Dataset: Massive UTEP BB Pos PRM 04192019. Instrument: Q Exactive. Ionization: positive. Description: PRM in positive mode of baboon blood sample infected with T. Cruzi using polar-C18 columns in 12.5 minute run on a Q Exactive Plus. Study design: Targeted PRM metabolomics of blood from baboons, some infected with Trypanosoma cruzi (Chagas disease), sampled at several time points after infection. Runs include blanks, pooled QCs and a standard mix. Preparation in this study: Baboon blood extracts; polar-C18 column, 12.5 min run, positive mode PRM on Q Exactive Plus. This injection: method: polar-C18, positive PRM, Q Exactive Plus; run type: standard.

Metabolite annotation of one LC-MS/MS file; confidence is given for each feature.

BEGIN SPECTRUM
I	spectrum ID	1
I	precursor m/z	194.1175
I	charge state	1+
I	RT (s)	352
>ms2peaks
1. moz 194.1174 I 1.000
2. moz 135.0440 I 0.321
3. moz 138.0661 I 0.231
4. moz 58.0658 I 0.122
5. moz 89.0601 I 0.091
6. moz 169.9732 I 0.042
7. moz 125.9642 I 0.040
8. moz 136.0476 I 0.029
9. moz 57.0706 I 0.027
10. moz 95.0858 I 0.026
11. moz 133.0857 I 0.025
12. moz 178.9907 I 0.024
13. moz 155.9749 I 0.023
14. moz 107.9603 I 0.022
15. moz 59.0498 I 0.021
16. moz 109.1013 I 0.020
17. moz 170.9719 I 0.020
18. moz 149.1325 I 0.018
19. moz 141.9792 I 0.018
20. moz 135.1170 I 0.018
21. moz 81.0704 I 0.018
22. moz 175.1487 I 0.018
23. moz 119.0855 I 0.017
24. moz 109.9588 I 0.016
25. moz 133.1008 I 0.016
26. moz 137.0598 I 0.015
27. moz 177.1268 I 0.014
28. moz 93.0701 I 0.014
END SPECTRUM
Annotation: Composition C11H16NO2+; not identified further. Estimated probability 0.97.
Peak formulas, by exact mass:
  194.1174: C11H16NO2+ precursor
  137.0598: C8H9O2+ (loss of C3H7N)
  135.1170: C10H15+ (loss of CHNO2)
  135.0440: C8H7O2+ (loss of C3H9N)
  133.1008: C10H13+ (loss of CH3NO2)
  119.0855: C9H11+ (loss of C2H5NO2)
  109.1013: C8H13+ (loss of C3H3NO2)
  95.0858: C7H11+ (loss of C4H5NO2)
  93.0701: C7H9+
  81.0704: C6H9+
  59.0498: C3H7O+
  58.0658: C3H8N+
  57.0706: C4H9+

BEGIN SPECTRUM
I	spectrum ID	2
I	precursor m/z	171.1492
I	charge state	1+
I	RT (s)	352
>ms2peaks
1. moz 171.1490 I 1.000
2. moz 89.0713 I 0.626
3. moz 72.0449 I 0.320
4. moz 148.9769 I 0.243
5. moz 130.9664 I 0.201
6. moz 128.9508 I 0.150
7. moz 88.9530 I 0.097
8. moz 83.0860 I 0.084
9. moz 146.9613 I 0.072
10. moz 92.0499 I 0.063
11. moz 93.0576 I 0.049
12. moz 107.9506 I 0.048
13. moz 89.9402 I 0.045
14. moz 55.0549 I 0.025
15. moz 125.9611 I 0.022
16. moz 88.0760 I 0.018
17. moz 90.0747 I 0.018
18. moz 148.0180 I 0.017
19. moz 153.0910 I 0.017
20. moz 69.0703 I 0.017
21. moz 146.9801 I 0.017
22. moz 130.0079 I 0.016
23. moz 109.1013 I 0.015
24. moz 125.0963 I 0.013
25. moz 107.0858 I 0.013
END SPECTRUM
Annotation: Composition C9H19N2O+; not identified further. Estimated probability 0.96.
Ranked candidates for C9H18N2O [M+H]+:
  3-Cyclohexyl-1,1-dimethylurea, CN(C)C(=O)NC1CCCCC1 18%
  other 82%
Peak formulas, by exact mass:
  171.1490: C9H19N2O+ precursor
  92.0499: C6H6N+ (loss of C3H13NO)
  89.0713: C3H9N2O+ (loss of C6H10)
  83.0860: C6H11+ (loss of C3H8N2O)
  72.0449: C3H6NO+ (loss of C6H13N)

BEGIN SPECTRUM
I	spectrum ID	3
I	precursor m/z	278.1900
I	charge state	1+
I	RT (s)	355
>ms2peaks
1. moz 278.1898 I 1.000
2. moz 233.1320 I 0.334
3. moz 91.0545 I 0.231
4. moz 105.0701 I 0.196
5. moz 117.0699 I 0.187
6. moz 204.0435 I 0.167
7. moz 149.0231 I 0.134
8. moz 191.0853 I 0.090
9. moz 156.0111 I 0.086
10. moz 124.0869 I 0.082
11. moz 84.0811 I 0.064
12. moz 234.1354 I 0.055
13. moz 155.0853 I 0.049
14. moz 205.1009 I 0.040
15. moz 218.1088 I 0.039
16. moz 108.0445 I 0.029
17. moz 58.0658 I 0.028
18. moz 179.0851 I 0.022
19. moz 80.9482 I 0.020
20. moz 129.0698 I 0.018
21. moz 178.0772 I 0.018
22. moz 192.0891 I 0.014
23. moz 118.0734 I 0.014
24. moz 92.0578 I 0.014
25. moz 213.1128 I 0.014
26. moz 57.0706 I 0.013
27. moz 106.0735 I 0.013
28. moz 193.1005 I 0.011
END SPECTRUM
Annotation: Composition C20H24N+; not identified further. Class: Dibenzocycloheptenes. Estimated probability 1.00.
Peak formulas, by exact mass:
  278.1898: C20H24N+ precursor
  233.1320: C18H17+ (loss of C2H7N)
  218.1088: C17H14+•
  205.1009: C16H13+ (loss of C4H11N)
  191.0853: C15H11+ (loss of C5H13N)
  179.0851: C14H11+ (loss of C6H13N)
  155.0853: C12H11+
  129.0698: C10H9+
  117.0699: C9H9+
  105.0701: C8H9+
  91.0545: C7H7+
  84.0811: C5H10N+
  58.0658: C3H8N+

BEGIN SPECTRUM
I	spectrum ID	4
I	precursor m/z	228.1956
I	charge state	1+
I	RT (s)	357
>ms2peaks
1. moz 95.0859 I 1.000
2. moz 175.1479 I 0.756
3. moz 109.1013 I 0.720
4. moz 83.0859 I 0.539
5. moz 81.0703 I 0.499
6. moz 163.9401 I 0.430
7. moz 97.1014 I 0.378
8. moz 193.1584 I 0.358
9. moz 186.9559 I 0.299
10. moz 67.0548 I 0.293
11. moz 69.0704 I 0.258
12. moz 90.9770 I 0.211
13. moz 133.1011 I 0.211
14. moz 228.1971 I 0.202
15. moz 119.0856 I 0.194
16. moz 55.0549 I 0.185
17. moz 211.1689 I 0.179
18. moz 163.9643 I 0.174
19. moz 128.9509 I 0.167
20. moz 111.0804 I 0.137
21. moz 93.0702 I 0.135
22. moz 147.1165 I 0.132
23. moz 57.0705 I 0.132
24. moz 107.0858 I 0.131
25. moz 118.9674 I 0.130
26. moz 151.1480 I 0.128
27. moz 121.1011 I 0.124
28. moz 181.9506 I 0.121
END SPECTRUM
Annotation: Composition C13H26NO2+; not identified further. Estimated probability 1.00.
Peak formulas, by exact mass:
  228.1971: C13H26NO2+ precursor
  211.1689: C13H23O2+ (loss of NH3)
  193.1584: C13H21O+ (loss of H2O + NH3)
  175.1479: C13H19+ (loss of 2 H2O + NH3)
  151.1480: C11H19+ (loss of C2H7NO2)
  147.1165: C11H15+ (loss of C2H11NO2)
  133.1011: C10H13+ (loss of C3H13NO2)
  121.1011: C9H13+
  119.0856: C9H11+
  111.0804: C7H11O+
  109.1013: C8H13+
  107.0858: C8H11+
  97.1014: C7H13+
  95.0859: C7H11+
  93.0702: C7H9+
  83.0859: C6H11+
  81.0703: C6H9+
  69.0704: C5H9+
  67.0548: C5H7+
  57.0705: C4H9+
  55.0549: C4H7+

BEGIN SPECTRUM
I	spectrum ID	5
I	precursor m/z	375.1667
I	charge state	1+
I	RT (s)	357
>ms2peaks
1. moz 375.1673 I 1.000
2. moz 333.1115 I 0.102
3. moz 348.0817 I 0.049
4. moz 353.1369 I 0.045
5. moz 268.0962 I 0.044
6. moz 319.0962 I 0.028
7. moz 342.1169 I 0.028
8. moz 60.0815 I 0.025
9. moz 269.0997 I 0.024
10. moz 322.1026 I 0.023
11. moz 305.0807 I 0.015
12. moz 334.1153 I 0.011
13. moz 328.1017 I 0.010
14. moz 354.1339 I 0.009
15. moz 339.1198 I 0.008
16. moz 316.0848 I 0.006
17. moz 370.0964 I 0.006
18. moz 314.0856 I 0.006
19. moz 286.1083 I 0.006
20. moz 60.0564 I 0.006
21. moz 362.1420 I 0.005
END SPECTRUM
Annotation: No annotation.

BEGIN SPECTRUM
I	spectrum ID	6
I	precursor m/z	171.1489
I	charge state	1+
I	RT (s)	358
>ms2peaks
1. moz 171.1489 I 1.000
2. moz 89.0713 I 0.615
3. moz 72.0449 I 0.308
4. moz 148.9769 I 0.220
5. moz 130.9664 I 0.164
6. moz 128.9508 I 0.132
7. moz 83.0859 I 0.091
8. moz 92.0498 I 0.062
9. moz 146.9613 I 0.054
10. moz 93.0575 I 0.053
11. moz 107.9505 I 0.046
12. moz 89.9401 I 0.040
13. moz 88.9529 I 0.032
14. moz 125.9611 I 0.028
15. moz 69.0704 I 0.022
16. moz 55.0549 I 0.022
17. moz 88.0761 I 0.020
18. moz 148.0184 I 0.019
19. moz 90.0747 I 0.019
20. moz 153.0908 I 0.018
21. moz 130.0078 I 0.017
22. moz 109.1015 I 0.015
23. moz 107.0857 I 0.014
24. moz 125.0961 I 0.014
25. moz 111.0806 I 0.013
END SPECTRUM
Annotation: Composition C9H19N2O+; not identified further. Estimated probability 0.96.
Ranked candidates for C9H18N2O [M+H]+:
  3-Cyclohexyl-1,1-dimethylurea, CN(C)C(=O)NC1CCCCC1 18%
  other 82%
Peak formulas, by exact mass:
  171.1489: C9H19N2O+ precursor
  92.0498: C6H6N+ (loss of C3H13NO)
  89.0713: C3H9N2O+ (loss of C6H10)
  83.0859: C6H11+ (loss of C3H8N2O)
  72.0449: C3H6NO+ (loss of C6H13N)

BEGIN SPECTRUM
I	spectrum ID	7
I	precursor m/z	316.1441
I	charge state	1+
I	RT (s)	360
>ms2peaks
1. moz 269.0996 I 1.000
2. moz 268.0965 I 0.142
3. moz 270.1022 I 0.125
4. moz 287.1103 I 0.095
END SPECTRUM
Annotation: Unassigned.

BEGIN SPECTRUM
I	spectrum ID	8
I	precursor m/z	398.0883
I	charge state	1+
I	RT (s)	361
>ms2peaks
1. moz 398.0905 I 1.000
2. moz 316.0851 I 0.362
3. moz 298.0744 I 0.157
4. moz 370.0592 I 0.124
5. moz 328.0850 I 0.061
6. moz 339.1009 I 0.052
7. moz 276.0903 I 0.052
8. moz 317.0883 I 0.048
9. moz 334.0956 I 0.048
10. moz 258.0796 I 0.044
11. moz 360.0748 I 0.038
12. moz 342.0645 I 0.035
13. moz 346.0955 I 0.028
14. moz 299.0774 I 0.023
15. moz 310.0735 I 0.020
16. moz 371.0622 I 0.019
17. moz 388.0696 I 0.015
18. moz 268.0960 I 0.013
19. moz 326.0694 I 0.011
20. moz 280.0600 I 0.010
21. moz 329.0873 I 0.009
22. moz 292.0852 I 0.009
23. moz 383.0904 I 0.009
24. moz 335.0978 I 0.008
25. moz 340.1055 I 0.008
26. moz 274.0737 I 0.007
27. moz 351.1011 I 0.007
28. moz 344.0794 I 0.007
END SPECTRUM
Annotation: No annotation.
